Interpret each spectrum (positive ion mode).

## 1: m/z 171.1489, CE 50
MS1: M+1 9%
strong (>30%): 72.0445 [C3H6NO+ (C6H13N lost)] 46.0652 [C2H8N+] 89.0709 [C3H9N2O+ (C6H10 lost)] 171.1492 [precursor] 55.0543 [C4H7+]
medium (5-30%): 142.9749
Call: Best structure, with high confidence: 3-Cyclohexyl-1,1-dimethylurea, CN(C)C(=O)NC1CCCCC1 (C9H18N2O, [M+H]+). Class: Organic carbonic acids and derivatives. RT 1085 s.
Chance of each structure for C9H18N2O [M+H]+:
0.91 3-Cyclohexyl-1,1-dimethylurea, CN(C)C(=O)NC1CCCCC1
0.09 not listed

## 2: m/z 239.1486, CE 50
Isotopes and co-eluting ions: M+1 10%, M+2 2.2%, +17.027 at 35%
strong (>30%): 89.0597 [C4H9O2+] 212.2257 193.1058
medium (5-30%): 58.0065
Call: Ion formula C10H23O6+; adduct and structure open. RT 1085 s.
Chance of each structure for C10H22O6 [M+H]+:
0.46 pentaethylene glycol, OCCOCCOCCOCCOCCO
0.54 not listed

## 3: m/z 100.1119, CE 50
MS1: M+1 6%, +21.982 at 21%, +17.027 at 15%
strong (>30%): 100.1119 [precursor]
medium (5-30%): 55.0543 [C4H7+ (C2H7N lost)] 83.0856 [C6H11+ (NH3 lost)]
Call: Ion formula C6H14N+; adduct and structure open. RT 1085 s.

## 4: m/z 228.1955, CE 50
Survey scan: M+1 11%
strong (>30%): 81.0697 [C6H9+] 95.0857 [C7H11+]
Call: Ion formula C13H26NO2+; adduct and structure open. RT 1085 s.

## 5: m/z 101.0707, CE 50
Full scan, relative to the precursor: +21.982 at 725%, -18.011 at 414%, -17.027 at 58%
strong (>30%): 59.0603 [C2H7N2+ (C2H2O lost)]
medium (5-30%): 49.9270 61.9992 61.8876
Call: Ion formula C4H9N2O+; adduct and structure open. RT 1086 s.

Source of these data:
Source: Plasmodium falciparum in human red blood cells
Instrument: Thermo Orbitrap Exploris 240
Material: red blood cells
Strain: PfD7-GFP
Dose: 41 µM
Health: infected
Time: 8 h
This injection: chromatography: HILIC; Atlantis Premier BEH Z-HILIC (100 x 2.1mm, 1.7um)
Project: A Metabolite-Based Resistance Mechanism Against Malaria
